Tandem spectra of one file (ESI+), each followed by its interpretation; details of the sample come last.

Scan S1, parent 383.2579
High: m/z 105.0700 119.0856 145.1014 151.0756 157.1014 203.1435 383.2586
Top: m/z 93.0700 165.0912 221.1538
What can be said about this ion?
Composition C25H35O3+; not identified further. Estimated probability 1.00. Observed at 5.3 min.
Annotated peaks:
  383.2586: C25H35O3+ precursor
  221.1538: C14H21O2+
  203.1435: C14H19O+
  165.0912: C10H13O2+
  157.1014: C12H13+
  151.0756: C9H11O2+
  145.1014: C11H13+
  119.0856: C9H11+
  105.0700: C8H9+
  93.0700: C7H9+

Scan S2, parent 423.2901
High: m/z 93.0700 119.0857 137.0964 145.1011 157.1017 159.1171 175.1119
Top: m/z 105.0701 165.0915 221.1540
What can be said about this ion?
Composition C28H39O3+; not identified further. Estimated probability 0.93. Observed at 5.3 min.
Annotated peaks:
  221.1540: C14H21O2+
  175.1119: C12H15O+
  165.0915: C10H13O2+
  159.1171: C12H15+
  157.1017: C12H13+
  145.1011: C11H13+
  137.0964: C9H13O+
  119.0857: C9H11+
  105.0701: C8H9+
  93.0700: C7H9+

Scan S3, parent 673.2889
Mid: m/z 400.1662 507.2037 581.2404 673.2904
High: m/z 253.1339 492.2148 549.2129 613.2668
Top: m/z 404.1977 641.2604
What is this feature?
C36H41N4O9+; most likely C36H40N4O9 as [M+H]+. No structure assigned. Estimated probability 0.99. Observed at 5.3 min.
Annotated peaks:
  673.2904: C36H41N4O9+ precursor
  641.2604: C35H37N4O8+ loss of CH4O
  613.2668: C34H37N4O7+ loss of C2H4O2
  581.2404: C33H33N4O6+ loss of C3H8O3
  549.2129: C31H33O9+
  404.1977: C24H26N3O3+
  400.1662: C24H22N3O3+
  253.1339: C16H17N2O+

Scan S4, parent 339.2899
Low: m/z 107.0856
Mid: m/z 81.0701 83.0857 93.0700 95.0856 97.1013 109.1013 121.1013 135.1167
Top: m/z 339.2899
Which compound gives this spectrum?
Composition C21H39O3+; not identified further. Likely class: Glycerolipids. Estimated probability 1.00. Observed at 5.4 min.
Annotated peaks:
  339.2899: C21H39O3+ precursor
  135.1167: C10H15+
  121.1013: C9H13+
  109.1013: C8H13+
  107.0856: C8H11+
  97.1013: C7H13+
  95.0856: C7H11+
  93.0700: C7H9+
  83.0857: C6H11+
  81.0701: C6H9+

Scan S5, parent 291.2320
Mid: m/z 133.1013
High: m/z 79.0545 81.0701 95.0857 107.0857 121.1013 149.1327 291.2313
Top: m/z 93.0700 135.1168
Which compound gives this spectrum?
Composition C19H31O2+; not identified further. Likely class: Fatty Acyls. Estimated probability 1.00. Observed at 5.4 min.
Annotated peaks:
  291.2313: C19H31O2+ precursor
  149.1327: C11H17+
  135.1168: C10H15+
  133.1013: C10H13+
  121.1013: C9H13+
  107.0857: C8H11+
  95.0857: C7H11+
  93.0700: C7H9+
  81.0701: C6H9+
  79.0545: C6H7+

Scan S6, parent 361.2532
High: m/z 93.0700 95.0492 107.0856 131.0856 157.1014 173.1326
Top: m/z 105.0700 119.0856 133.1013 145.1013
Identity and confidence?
Formula only (level 4): ion C26H33O+; adduct uncertain. Observed at 5.4 min.
Annotated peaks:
  173.1326: C13H17+
  157.1014: C12H13+
  145.1013: C11H13+
  133.1013: C10H13+
  131.0856: C10H11+
  119.0856: C9H11+
  107.0856: C8H11+
  105.0700: C8H9+
  95.0492: C6H7O+
  93.0700: C7H9+

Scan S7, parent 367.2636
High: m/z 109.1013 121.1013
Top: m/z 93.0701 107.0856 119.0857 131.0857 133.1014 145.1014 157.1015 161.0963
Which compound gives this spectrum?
Composition C25H35O2+; not identified further. Estimated probability 0.99. Observed at 5.5 min.
Annotated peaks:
  161.0963: C11H13O+
  157.1015: C12H13+
  145.1014: C11H13+
  133.1014: C10H13+
  131.0857: C10H11+
  121.1013: C9H13+
  119.0857: C9H11+
  109.1013: C8H13+
  107.0856: C8H11+
  93.0701: C7H9+
Chance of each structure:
  CC(C=O)=CC=CC=C(C)C=CC=C(C)C=CC1C(C)=CC(O)CC1(C)C as [M+H]+: 19%
  CC(C=O)=CC=CC=C(C)C=CC=C(C)C=CC1(O)C(C)(C)CCCC1(C)O as [M+H-H2O]+: 8%
  not listed: 73%

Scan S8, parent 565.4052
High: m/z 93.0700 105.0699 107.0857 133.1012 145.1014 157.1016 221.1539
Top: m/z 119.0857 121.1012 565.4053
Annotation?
Composition C40H53O2+; not identified further. Estimated probability 1.00. Observed at 5.6 min.
Annotated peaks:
  565.4053: C40H53O2+ precursor
  221.1539: C14H21O2+
  157.1016: C12H13+
  145.1014: C11H13+
  133.1012: C10H13+
  121.1012: C9H13+
  119.0857: C9H11+
  107.0857: C8H11+
  105.0699: C8H9+
  93.0700: C7H9+

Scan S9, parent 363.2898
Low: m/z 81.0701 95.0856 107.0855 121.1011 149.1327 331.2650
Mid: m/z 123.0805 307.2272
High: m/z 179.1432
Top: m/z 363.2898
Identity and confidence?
C23H39O3+; most likely C23H38O3 as [M+H]+. No structure assigned. Estimated probability 0.83. Observed at 5.7 min.
Annotated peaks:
  363.2898: C23H39O3+ precursor
  307.2272: C19H31O3+ loss of C4H8
  179.1432: C12H19O+
  149.1327: C11H17+
  123.0805: C8H11O+
  121.1011: C9H13+
  107.0855: C8H11+
  95.0856: C7H11+
  81.0701: C6H9+
Chance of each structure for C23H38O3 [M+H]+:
  methyl 11-(3,4-dimethyl-5-pentylfuran-2-yl)undec-10-enoate, CCCCCc1oc(C=CCCCCCCCCC(=O)OC)c(C)c1C: 36%
  not listed: 64%

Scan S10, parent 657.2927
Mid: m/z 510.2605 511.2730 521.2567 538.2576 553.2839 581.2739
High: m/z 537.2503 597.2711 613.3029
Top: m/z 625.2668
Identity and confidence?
C36H41N4O8+; most likely C36H40N4O8 as [M+H]+. No structure assigned. Estimated probability 0.93. Observed at 5.8 min.
Annotated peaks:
  625.2668: C35H37N4O7+ loss of CH4O
  613.3029: C35H41N4O6+ loss of CO2
  597.2711: C34H37N4O6+ loss of C2H4O2
  553.2839: C35H39NO5+•
  511.2730: C33H37NO4+•
  510.2605: C28H36N3O6+

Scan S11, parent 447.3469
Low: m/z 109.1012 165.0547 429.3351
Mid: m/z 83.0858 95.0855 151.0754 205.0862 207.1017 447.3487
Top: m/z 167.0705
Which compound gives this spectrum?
Best ion formula, uncertain: C28H47O4+. Estimated probability 0.78. Observed at 5.8 min.
Annotated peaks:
  447.3487: C28H47O4+ precursor
  207.1017: C12H15O3+
  205.0862: C12H13O3+
  167.0705: C9H11O3+
  165.0547: C9H9O3+
  151.0754: C9H11O2+
  109.1012: C8H13+
  95.0855: C7H11+
  83.0858: C6H11+

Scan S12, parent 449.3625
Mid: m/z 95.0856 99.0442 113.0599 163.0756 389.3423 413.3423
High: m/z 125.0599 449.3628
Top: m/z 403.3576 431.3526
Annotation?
Composition C28H49O4+; not identified further. Estimated probability 0.94. Observed at 6.0 min.
Annotated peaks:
  449.3628: C28H49O4+ precursor
  431.3526: C28H47O3+ loss of H2O
  413.3423: C28H45O2+ loss of 2 H2O
  403.3576: C27H47O2+ loss of CH2O2
  389.3423: C26H45O2+ loss of C2H4O2
  163.0756: C10H11O2+
  125.0599: C7H9O2+
  113.0599: C6H9O2+
  99.0442: C5H7O2+
  95.0856: C7H11+

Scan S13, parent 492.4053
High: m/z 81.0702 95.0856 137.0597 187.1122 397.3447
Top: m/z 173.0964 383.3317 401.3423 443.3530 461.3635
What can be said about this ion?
C30H54NO4+; most likely C30H50O4 as [M+NH4]+. No structure assigned. Estimated probability 0.87. Observed at 6.0 min.
Annotated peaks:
  461.3635: C29H49O4+ loss of CH5N
  443.3530: C29H47O3+ loss of CH7NO
  401.3423: C27H45O2+ loss of C3H9NO2
  383.3317: C27H43O+
  187.1122: C13H15O+
  173.0964: C12H13O+
  137.0597: C8H9O2+
  95.0856: C7H11+
  81.0702: C6H9+

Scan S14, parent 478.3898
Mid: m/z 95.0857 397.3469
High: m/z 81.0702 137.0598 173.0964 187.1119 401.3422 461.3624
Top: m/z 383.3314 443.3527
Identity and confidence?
Composition C29H52NO4+; not identified further. Estimated probability 0.98. Observed at 6.0 min.
Annotated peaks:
  461.3624: C29H49O4+ loss of NH3
  443.3527: C29H47O3+ loss of H2O + NH3
  401.3422: C27H45O2+ loss of C2H7NO2
  397.3469: C28H45O+ loss of CH7NO3
  383.3314: C27H43O+ loss of C2H9NO3
  187.1119: C13H15O+
  173.0964: C12H13O+
  137.0598: C8H9O2+
  95.0857: C7H11+
  81.0702: C6H9+

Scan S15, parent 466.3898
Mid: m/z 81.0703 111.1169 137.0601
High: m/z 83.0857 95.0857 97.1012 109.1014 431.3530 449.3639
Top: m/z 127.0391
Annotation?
C28H52NO4+; most likely C28H48O4 as [M+NH4]+. No structure assigned. Estimated probability 0.98. Observed at 6.2 min.
Annotated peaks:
  449.3639: C28H49O4+ loss of NH3
  431.3530: C28H47O3+ loss of H2O + NH3
  137.0601: C8H9O2+
  127.0391: C6H7O3+
  111.1169: C8H15+
  109.1014: C8H13+
  97.1012: C7H13+
  95.0857: C7H11+
  83.0857: C6H11+
  81.0703: C6H9+
Chance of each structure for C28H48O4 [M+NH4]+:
  4-hydroxy-6-(2-oxotricosyl)pyran-2-one, CCCCCCCCCCCCCCCCCCCCCC(=O)Cc1cc(O)cc(=O)o1: 21%
  CC(=O)C1(O)C(C)=C(C)C(=O)C12CCC(CCCC(C)CCCC(C)CCCC(C)C)O2: 3%
  not listed: 76%

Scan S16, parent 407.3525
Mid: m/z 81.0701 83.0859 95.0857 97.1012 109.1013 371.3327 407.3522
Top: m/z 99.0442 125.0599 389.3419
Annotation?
Composition C26H47O3+; not identified further. Estimated probability 0.99. Observed at 6.2 min.
Annotated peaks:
  407.3522: C26H47O3+ precursor
  389.3419: C26H45O2+ loss of H2O
  125.0599: C7H9O2+
  109.1013: C8H13+
  99.0442: C5H7O2+
  97.1012: C7H13+
  95.0857: C7H11+
  83.0859: C6H11+
  81.0701: C6H9+

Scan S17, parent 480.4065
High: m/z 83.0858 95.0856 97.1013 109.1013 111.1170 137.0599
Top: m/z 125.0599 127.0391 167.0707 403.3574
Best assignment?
C29H54NO4+; most likely C29H50O4 as [M+NH4]+. No structure assigned. Estimated probability 0.98. Observed at 6.2 min.
Annotated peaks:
  403.3574: C27H47O2+ loss of C2H7NO2
  167.0707: C9H11O3+
  137.0599: C8H9O2+
  127.0391: C6H7O3+
  125.0599: C7H9O2+
  111.1170: C8H15+
  109.1013: C8H13+
  97.1013: C7H13+
  95.0856: C7H11+
  83.0858: C6H11+
Chance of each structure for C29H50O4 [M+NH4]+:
  Alpha-Tocospiro A, CC(=O)C1(O)C(C)=C(C)C(=O)C12CCC(C)(CCCC(C)CCCC(C)CCCC(C)C)O2: 34%
  not listed: 66%

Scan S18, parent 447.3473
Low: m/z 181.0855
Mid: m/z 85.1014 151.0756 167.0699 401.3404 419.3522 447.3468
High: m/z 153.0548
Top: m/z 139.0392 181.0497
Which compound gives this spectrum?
Composition C28H47O4+; not identified further. This ion alone may not settle the call. Estimated probability 0.93. Observed at 6.2 min.
Annotated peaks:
  447.3468: C28H47O4+ precursor
  419.3522: C27H47O3+ loss of CO
  401.3404: C27H45O2+ loss of CH2O2
  181.0855: C10H13O3+
  181.0497: C9H9O4+
  167.0699: C9H11O3+
  153.0548: C8H9O3+
  151.0756: C9H11O2+
  139.0392: C7H7O3+
  85.1014: C6H13+

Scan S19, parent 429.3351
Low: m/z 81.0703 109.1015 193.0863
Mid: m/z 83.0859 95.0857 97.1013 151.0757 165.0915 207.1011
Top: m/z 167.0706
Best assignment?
Composition C28H45O3+; not identified further. Likely class: Prenol lipids. Estimated probability 0.99. Observed at 6.3 min.
Annotated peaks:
  207.1011: C12H15O3+
  193.0863: C11H13O3+
  167.0706: C9H11O3+
  165.0915: C10H13O2+
  151.0757: C9H11O2+
  109.1015: C8H13+
  97.1013: C7H13+
  95.0857: C7H11+
  83.0859: C6H11+
  81.0703: C6H9+

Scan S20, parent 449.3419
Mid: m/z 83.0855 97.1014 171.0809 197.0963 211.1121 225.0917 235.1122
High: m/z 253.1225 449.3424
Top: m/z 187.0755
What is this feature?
C31H45O2+; most likely C31H44O2 as [M+H]+. No structure assigned. Estimated probability 0.71. Observed at 6.3 min.
Annotated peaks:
  449.3424: C31H45O2+ precursor
  253.1225: C17H17O2+
  235.1122: C17H15O+
  225.0917: C15H13O2+
  211.1121: C15H15O+
  197.0963: C14H13O+
  187.0755: C12H11O2+
  171.0809: C12H11O+
  97.1014: C7H13+
  83.0855: C6H11+
Chance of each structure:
  CC(=CCC1=C(C)C(=O)c2ccccc2C1=O)CCC=C(C)CCCC(C)CCCC(C)C as [M+H]+: 30%
  CC1=C(C=CC(C)(O)CCCC(C)CCCC(C)CCCC(C)C)C(=O)c2ccccc2C1=O as [M+H-H2O]+: 4%
  not listed: 66%

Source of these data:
Sample origin: Cucumis melo
MS platform: Q Exactive
Treatment: Pseudomonas 3610
Material: leaf 6
Dataset: bacterized plants
MassIVE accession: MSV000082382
